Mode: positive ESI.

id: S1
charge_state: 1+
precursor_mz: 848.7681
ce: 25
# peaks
81.0703 | 2
85.1015 | 2
95.0857 | 3
102.1279 | 100
264.2679 | 2
551.5020 | 6 [C35H67O4+]
575.5023 | 11 [C37H67O4+]
577.5159 | 3
591.5351 | 2
END
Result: Ion formula C53H102NO6+; adduct and structure open. Likely class: Glycerolipids. Eluted at 15.1 min.

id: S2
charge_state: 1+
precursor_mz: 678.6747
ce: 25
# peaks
252.2681 | 9 [C17H34N+]
264.2680 | 100 [C18H34N+]
282.2784 | 15 [C18H36NO+]
292.2991 | 9 [C20H38N+]
642.6548 | 5 [C44H84NO+ (loss of 2 H2O)]
660.6650 | 13 [C44H86NO2+ (loss of H2O)]
END
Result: Level 3: Cer 18:1;O2/26:0 | C44H87NO3 | [M+H]+. Eluted at 15.2 min.

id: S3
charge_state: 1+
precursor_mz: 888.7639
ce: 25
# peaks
81.0704 | 9 [C6H9+]
95.0859 | 10 [C7H11+]
109.1014 | 6 [C8H13+]
123.1168 | 5 [C9H15+]
313.2731 | 20 [C19H37O3+]
337.2727 | 13
379.2832 | 7 [C23H39O4+]
573.4867 | 15 [C37H65O4+]
575.5024 | 100 [C37H67O4+]
601.5187 | 11 [C39H69O4+]
END
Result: Ion C55H102NO7+, likely [M+NH4]+ of C55H98O7; structure open. Likely class: Glycerolipids. Eluted at 15.2 min.

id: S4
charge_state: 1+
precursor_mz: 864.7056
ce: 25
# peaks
81.0703 | 33 [C6H9+]
91.0546 | 16 [C7H7+]
93.0701 | 15 [C7H9+]
95.0859 | 38 [C7H11+]
109.1013 | 26 [C8H13+]
123.1168 | 17 [C9H15+]
313.2728 | 32
519.4396 | 100 [C33H59O4+]
591.4222 | 22
623.5026 | 84 [C41H67O4+]
END
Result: Ion C55H94NO6+, likely [M+NH4]+ of C55H90O6; structure open. Likely class: Glycerolipids. Eluted at 15.2 min.

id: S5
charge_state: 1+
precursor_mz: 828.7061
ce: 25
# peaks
81.0703 | 27 [C6H9+]
95.0858 | 28 [C7H11+]
109.1013 | 16 [C8H13+]
121.1010 | 19 [C9H13+]
263.2364 | 14 [C18H31O+]
337.2724 | 14
531.4397 | 100 [C34H59O4+]
533.4554 | 16 [C34H61O4+]
587.5026 | 15 [C38H67O4+]
599.5024 | 96 [C39H67O4+]
END
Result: triacylglycerol; TG 49:5; C52H90O6; [M+NH4]+. Eluted at 15.2 min.

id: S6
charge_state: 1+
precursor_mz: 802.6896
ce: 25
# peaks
81.0703 | 14 [C6H9+]
95.0859 | 18 [C7H11+]
109.1013 | 12 [C8H13+]
123.1168 | 7 [C9H15+]
505.4240 | 31 [C32H57O4+]
529.4242 | 38 [C34H57O4+]
547.4708 | 8 [C35H63O4+]
561.4860 | 8
573.4863 | 12 [C37H65O4+]
575.5022 | 100 [C37H67O4+]
END
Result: Lipid: TG 47:4 (C50H88O6, [M+NH4]+). Sum composition; the individual chains are not resolved. Eluted at 15.2 min.

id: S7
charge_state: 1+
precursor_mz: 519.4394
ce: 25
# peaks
81.0703 | 21 [C6H9+]
83.0860 | 10 [C6H11+]
85.1016 | 8 [C6H13+]
95.0858 | 31 [C7H11+]
109.1013 | 21 [C8H13+]
121.1011 | 6 [C9H13+]
123.1168 | 10 [C9H15+]
183.1741 | 15 [C12H23O+]
263.2363 | 7 [C18H31O+]
519.4396 | 100 [C33H59O4+ (precursor)]
END
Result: Ion formula C33H59O4+; adduct and structure open. Likely class: Glycerolipids. May be an in-source fragment of S4. Eluted at 15.2 min.

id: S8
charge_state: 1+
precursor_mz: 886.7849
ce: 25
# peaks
81.0703 | 2
88.1124 | 100
95.0858 | 2
102.1278 | 3
575.5012 | 2
599.5024 | 22 [C39H67O4+]
END
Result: Ion formula C56H104NO6+; adduct and structure open. Likely class: Glycerolipids. Eluted at 15.3 min.

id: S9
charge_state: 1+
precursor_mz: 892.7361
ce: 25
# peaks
81.0703 | 48 [C6H9+]
93.0702 | 22 [C7H9+]
95.0858 | 44 [C7H11+]
109.1013 | 23 [C8H13+]
121.1012 | 31 [C9H13+]
135.1166 | 22 [C10H15+]
337.2726 | 40 [C19H38NaO3+]
571.4708 | 77
573.4863 | 100
595.4710 | 40
END
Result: Ion formula C55H99NNaO6+; adduct and structure open. Another ion of the same compound would help confirm this. Eluted at 15.3 min.

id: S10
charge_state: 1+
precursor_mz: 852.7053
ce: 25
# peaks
81.0703 | 16 [C6H9+]
83.0859 | 9 [C6H11+]
93.0702 | 10 [C7H9+]
95.0858 | 21 [C7H11+]
109.1012 | 12 [C8H13+]
121.1012 | 15 [C9H13+]
313.2731 | 13 [C19H37O3+]
507.4399 | 100 [C32H59O4+]
579.4397 | 28 [C38H59O4+]
623.5027 | 52 [C41H67O4+]
END
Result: [M+NH4]+ of TG 51:7, C54H90O6 (rule-based lipid annotation). Sum composition; the individual chains are not resolved. Eluted at 15.3 min.

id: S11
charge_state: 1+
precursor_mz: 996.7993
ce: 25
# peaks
79.0546 | 58 [C6H7+]
81.0704 | 100 [C6H9+]
91.0546 | 73 [C7H7+]
93.0704 | 67 [C7H9+]
95.0858 | 96 [C7H11+]
102.1281 | 73
105.0700 | 53 [C8H9+]
109.1013 | 53 [C8H13+]
119.0856 | 58 [C9H11+]
131.0856 | 55 [C10H11+]
END
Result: Ion formula C65H106NO6+; adduct and structure open. Likely class: Glycerolipids. Eluted at 15.3 min.

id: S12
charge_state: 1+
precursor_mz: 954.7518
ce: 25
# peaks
79.0547 | 13 [C6H7+]
81.0704 | 16 [C6H9+]
91.0546 | 16 [C7H7+]
93.0703 | 14 [C7H9+]
95.0859 | 17 [C7H11+]
119.0856 | 13 [C9H11+]
131.0854 | 15 [C10H11+]
299.2576 | 13 [C18H35O3+]
609.4871 | 100 [C40H65O4+]
695.5022 | 16 [C47H67O4+]
END
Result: triacylglycerol; TG 59:12; C62H96O6; [M+NH4]+. Eluted at 15.3 min.

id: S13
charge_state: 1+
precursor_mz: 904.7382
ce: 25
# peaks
81.0703 | 34 [C6H9+]
93.0702 | 27 [C7H9+]
95.0858 | 36 [C7H11+]
109.1013 | 22 [C8H13+]
121.1012 | 24 [C9H13+]
299.2574 | 22 [C18H35O3+]
559.4711 | 100 [C36H63O4+]
609.4866 | 28 [C40H65O4+]
645.4871 | 22 [C43H65O4+]
647.5032 | 21 [C43H67O4+]
END
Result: triacylglycerol; TG 55:9; C58H94O6; [M+NH4]+. Sum composition; the individual chains are not resolved. Eluted at 15.3 min.

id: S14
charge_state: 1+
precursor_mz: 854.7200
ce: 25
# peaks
81.0703 | 51 [C6H9+]
95.0857 | 51 [C7H11+]
109.1012 | 35 [C8H13+]
121.1011 | 26 [C9H13+]
337.2728 | 30
533.4550 | 100 [C34H61O4+]
557.4543 | 57
561.4857 | 32
587.5016 | 53
599.5021 | 88 [C39H67O4+]
END
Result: Lipid: TG 51:6 (C54H92O6, [M+NH4]+). Eluted at 15.4 min.

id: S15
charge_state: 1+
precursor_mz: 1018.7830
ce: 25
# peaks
91.0545 | 100 [C7H7+]
93.0701 | 75 [C7H9+]
105.0700 | 70 [C8H9+]
119.0855 | 82 [C9H11+]
131.0853 | 71 [C10H11+]
133.1010 | 69 [C10H13+]
203.1789 | 76 [C15H23+]
671.5024 | 81 [C45H67O4+]
673.5178 | 93 [C45H69O4+]
697.5179 | 95 [C47H69O4+]
END
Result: Ion C67H104NO6+, likely [M+NH4]+ of C67H100O6; structure open. Likely class: Glycerolipids. Eluted at 15.4 min.

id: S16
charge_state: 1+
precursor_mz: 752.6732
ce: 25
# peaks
95.0858 | 22 [C7H11+]
453.3928 | 67 [C28H53O4+]
479.4084 | 100 [C30H55O4+]
481.4240 | 31 [C30H57O4+]
493.4240 | 33 [C31H57O4+]
507.4396 | 23 [C32H59O4+]
535.4700 | 20
549.4863 | 29 [C35H65O4+]
563.5019 | 36 [C36H67O4+]
577.5172 | 50
END
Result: [M+NH4]+ of TG 43:1, C46H86O6 (rule-based lipid annotation). Eluted at 15.4 min.

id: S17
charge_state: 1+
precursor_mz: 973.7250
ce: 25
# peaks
81.0702 | 2 [C6H9+]
93.0700 | 1 [C7H9+]
95.0857 | 2 [C7H11+]
351.2280 | 2
623.5022 | 2
645.4843 | 10 [C41H66NaO4+]
647.5015 | 2 [C41H68NaO4+]
669.4842 | 9 [C43H66NaO4+]
693.4843 | 7 [C45H66NaO4+]
973.7227 | 100 [C63H98NaO6+ (precursor)]
END
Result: Ion C63H98NaO6+, likely [M+Na]+ of C63H98O6; structure open. Likely class: Glycerolipids. Eluted at 15.4 min.

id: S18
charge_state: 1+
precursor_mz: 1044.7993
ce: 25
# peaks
79.0547 | 20
81.0704 | 24
91.0546 | 37 [C7H7+]
93.0702 | 26 [C7H9+]
95.0859 | 20 [C7H11+]
105.0700 | 26 [C8H9+]
119.0855 | 27 [C9H11+]
131.0854 | 28 [C10H11+]
695.5022 | 20 [C47H67O4+]
699.5341 | 100 [C47H71O4+]
END
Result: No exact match. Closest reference: TG 60:12 ([M+NH4]+ 968.7702), shifted by +76.0313 (+C6H4). (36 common, 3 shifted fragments) That gives C69H102O6 ([M+NH4]+). Treat the relationship as a lead only. Eluted at 15.4 min.

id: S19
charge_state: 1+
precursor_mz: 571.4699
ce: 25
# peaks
81.0703 | 35 [C6H9+]
83.0859 | 8 [C6H11+]
93.0702 | 9 [C7H9+]
95.0858 | 25 [C7H11+]
107.0857 | 7 [C8H11+]
109.1013 | 13 [C8H13+]
121.1012 | 12 [C9H13+]
123.1168 | 14 [C9H15+]
135.1166 | 10 [C10H15+]
571.4706 | 100 [C37H63O4+ (precursor)]
END
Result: Best ion formula, uncertain: C37H63O4+. Eluted at 15.4 min.

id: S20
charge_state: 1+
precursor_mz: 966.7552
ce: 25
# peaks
79.0547 | 20 [C6H7+]
81.0703 | 20 [C6H9+]
88.1124 | 100
91.0545 | 31 [C7H7+]
93.0701 | 20 [C7H9+]
95.0858 | 19 [C7H11+]
119.0855 | 20 [C9H11+]
131.0853 | 25 [C10H11+]
621.4868 | 25 [C41H65O4+]
623.5025 | 57 [C41H67O4+]
END
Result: Ion formula C63H100NO6+; adduct and structure open. Likely class: Glycerolipids. Eluted at 15.5 min.

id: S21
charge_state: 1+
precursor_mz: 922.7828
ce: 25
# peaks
81.0705 | 65 [C6H9+]
83.0860 | 27 [C6H11+]
95.0858 | 52 [C7H11+]
109.1013 | 35 [C8H13+]
301.2293 | 29
574.4938 | 41
575.4930 | 100 [C36H65NO4+•]
576.4944 | 97
577.4977 | 53 [C40H65O2+]
650.5128 | 36 [C42H68NO4+]
END
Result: Ion formula C59H104NO6+; adduct and structure open. Eluted at 15.5 min.

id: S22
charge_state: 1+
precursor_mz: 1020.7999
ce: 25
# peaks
79.0546 | 35 [C6H7+]
81.0703 | 59 [C6H9+]
91.0545 | 49 [C7H7+]
93.0701 | 47 [C7H9+]
95.0858 | 55 [C7H11+]
119.0855 | 36 [C9H11+]
131.0853 | 39 [C10H11+]
337.2729 | 41 [C21H37O3+]
647.5019 | 70 [C43H67O4+]
675.5335 | 100 [C45H71O4+]
END
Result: Ion C67H106NO6+, likely [M+NH4]+ of C67H102O6; structure open. Likely class: Glycerolipids. Eluted at 15.5 min.

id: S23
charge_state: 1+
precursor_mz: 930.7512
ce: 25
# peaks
81.0703 | 44 [C6H9+]
91.0546 | 38 [C7H7+]
95.0858 | 45 [C7H11+]
119.0856 | 34 [C9H11+]
133.1010 | 31 [C10H13+]
203.1792 | 36 [C15H23+]
299.2573 | 69 [C18H35O3+]
585.4869 | 83 [C38H65O4+]
609.4872 | 100 [C40H65O4+]
930.7521 | 34 [C60H100NO6+ (precursor)]
END
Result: triacylglycerol; TG 57:10; C60H96O6; [M+NH4]+. Eluted at 15.5 min.

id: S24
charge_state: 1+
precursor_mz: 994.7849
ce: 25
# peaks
79.0547 | 20 [C6H7+]
81.0704 | 33 [C6H9+]
91.0546 | 29 [C7H7+]
93.0702 | 26 [C7H9+]
95.0859 | 33 [C7H11+]
105.0701 | 20 [C8H9+]
119.0856 | 21 [C9H11+]
131.0854 | 22 [C10H11+]
647.5030 | 67 [C43H67O4+]
649.5182 | 100 [C43H69O4+]
END
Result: Best ion formula, uncertain: C65H104NO6+. Eluted at 15.6 min.

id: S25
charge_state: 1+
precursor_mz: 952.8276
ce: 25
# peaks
81.0703 | 2
91.0545 | 2
95.0858 | 3
102.1279 | 100
293.2253 | 3
311.2359 | 6
312.2397 | 3
313.2737 | 5 [C19H37O3+]
623.5021 | 3
624.5067 | 6
END
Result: Ion formula C61H110NO6+; adduct and structure open. Eluted at 15.6 min.

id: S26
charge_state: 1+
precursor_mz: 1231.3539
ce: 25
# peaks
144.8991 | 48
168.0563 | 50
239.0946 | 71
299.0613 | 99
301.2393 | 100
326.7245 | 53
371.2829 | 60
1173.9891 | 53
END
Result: Unassigned. Eluted at 15.6 min.

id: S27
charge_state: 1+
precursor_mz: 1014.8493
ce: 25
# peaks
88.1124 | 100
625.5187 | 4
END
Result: Unknown. Eluted at 15.6 min.

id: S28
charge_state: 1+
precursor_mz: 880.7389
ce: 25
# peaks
81.0703 | 23 [C6H9+]
95.0858 | 27 [C7H11+]
109.1013 | 17 [C8H13+]
121.1012 | 16 [C9H13+]
197.0805 | 20 [C10H13O4+]
535.4711 | 100 [C34H63O4+]
575.5024 | 37 [C37H67O4+]
607.4692 | 15
609.4870 | 13 [C40H65O4+]
621.4871 | 14 [C41H65O4+]
END
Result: Level 3: TG 53:7 | C56H94O6 | [M+NH4]+. Eluted at 15.7 min.

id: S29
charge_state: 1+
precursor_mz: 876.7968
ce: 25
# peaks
81.0703 | 4 [C6H9+]
83.0858 | 3
85.1016 | 3
95.0858 | 6 [C7H11+]
102.1279 | 100
109.1013 | 4
575.5022 | 22 [C37H67O4+]
577.5166 | 7
579.5333 | 24 [C37H71O4+]
603.5337 | 20 [C39H71O4+]
END
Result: Ion formula C55H106NO6+; adduct and structure open. Likely class: Glycerolipids. Eluted at 15.7 min.

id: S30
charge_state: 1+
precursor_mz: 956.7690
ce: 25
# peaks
79.0547 | 27 [C6H7+]
81.0704 | 41 [C6H9+]
91.0546 | 41 [C7H7+]
93.0702 | 34 [C7H9+]
95.0859 | 44 [C7H11+]
119.0856 | 30 [C9H11+]
131.0854 | 37 [C10H11+]
327.2888 | 30 [C20H39O3+]
611.5029 | 100 [C40H67O4+]
637.5184 | 45 [C42H69O4+]
END
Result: Ion formula C62H102NO6+; adduct and structure open. Likely class: Glycerolipids. Eluted at 15.7 min.

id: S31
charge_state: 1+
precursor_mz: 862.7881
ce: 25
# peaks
81.0704 | 6 [C6H9+]
83.0859 | 3
88.1124 | 81
95.0859 | 7 [C7H11+]
97.1013 | 3
109.1012 | 5 [C8H13+]
123.1169 | 4
263.2361 | 3
575.5023 | 100 [C37H67O4+]
603.5343 | 29 [C39H71O4+]
END
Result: Ion formula C54H104NO6+; adduct and structure open. Likely class: Glycerolipids. Eluted at 15.7 min.

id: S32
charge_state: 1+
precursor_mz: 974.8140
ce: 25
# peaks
81.0704 | 100 [C6H9+]
91.0544 | 63 [C7H7+]
93.0701 | 53 [C7H9+]
95.0858 | 95 [C7H11+]
105.0700 | 38 [C8H9+]
109.1015 | 44 [C8H13+]
119.0857 | 40 [C9H11+]
627.5225 | 40 [C40H69NO4+•]
646.4865 | 40 [C42H64NO4+]
652.5265 | 49
END
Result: Ion formula C63H108NO6+; adduct and structure open. Likely class: Glycerolipids. Eluted at 15.7 min.

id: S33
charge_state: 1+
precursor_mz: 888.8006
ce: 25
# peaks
81.0703 | 5 [C6H9+]
83.0859 | 3
88.1124 | 100
95.0858 | 6 [C7H11+]
109.1014 | 4
573.4865 | 4 [C37H65O4+]
575.5010 | 8
577.5141 | 3
601.5181 | 77 [C39H69O4+]
629.5467 | 3
END
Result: Ion formula C56H106NO6+; adduct and structure open. Likely class: Glycerolipids. Eluted at 15.7 min.

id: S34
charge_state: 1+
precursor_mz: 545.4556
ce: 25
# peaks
81.0703 | 22 [C6H9+]
83.0859 | 14 [C6H11+]
93.0701 | 7 [C7H9+]
95.0858 | 22 [C7H11+]
97.1013 | 8 [C7H13+]
109.1013 | 18 [C8H13+]
121.1011 | 16 [C9H13+]
123.1167 | 9 [C9H15+]
135.1166 | 12 [C10H15+]
545.4551 | 100 [C35H61O4+ (precursor)]
END
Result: Ion formula C35H61O4+; adduct and structure open. Likely class: Glycerolipids. Eluted at 15.8 min.

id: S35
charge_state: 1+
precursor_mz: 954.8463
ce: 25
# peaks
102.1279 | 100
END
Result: Ion formula C61H112NO6+; adduct and structure open. Likely class: Glycerolipids. Eluted at 15.8 min.

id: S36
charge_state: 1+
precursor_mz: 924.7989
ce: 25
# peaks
81.0705 | 70 [C6H9+]
83.0861 | 51 [C6H11+]
95.0858 | 90 [C7H11+]
109.1011 | 47 [C8H13+]
121.1010 | 59 [C9H13+]
301.2090 | 63
301.2477 | 62
577.5103 | 100 [C36H67NO4+•]
578.5138 | 55 [C36H68NO4+]
602.5164 | 47 [C38H68NO4+]
END
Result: Ion formula C59H106NO6+; adduct and structure open. Likely class: Glycerolipids. Eluted at 15.9 min.

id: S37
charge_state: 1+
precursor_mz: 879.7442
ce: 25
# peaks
81.0703 | 16 [C6H9+]
95.0858 | 17 [C7H11+]
109.1013 | 10 [C8H13+]
261.2209 | 8 [C18H29O+]
337.2729 | 11 [C21H37O3+]
525.4658 | 11 [C36H61O2+]
543.4767 | 14 [C36H63O3+]
597.4871 | 13 [C39H65O4+]
599.5023 | 52 [C39H67O4+]
879.7412 | 100 [C57H99O6+ (precursor)]
END
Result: Ion C57H99O6+, likely [M+H]+ of C57H98O6; structure open. Likely class: Glycerolipids. Eluted at 15.9 min.

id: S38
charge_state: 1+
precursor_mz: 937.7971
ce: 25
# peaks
81.0704 | 62 [C6H9+]
95.0859 | 54 [C7H11+]
121.1014 | 38 [C9H13+]
602.5230 | 62
603.5254 | 100 [C41H67N2O+]
604.5286 | 61 [C38H70NO4+]
637.5047 | 44 [C41H67NO4+•]
638.5156 | 53 [C41H68NO4+]
639.5242 | 40 [C41H69NO4+•]
640.5312 | 38 [C41H70NO4+]
END
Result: Ion formula C59H105N2O6+; adduct and structure open. Another ion of the same compound would help confirm this. Eluted at 15.9 min.

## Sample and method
Instrument: Thermo Q Exactive Plus Orbitrap
Run type: pooled QC
Method: positive mode, reversed phase C18
Sample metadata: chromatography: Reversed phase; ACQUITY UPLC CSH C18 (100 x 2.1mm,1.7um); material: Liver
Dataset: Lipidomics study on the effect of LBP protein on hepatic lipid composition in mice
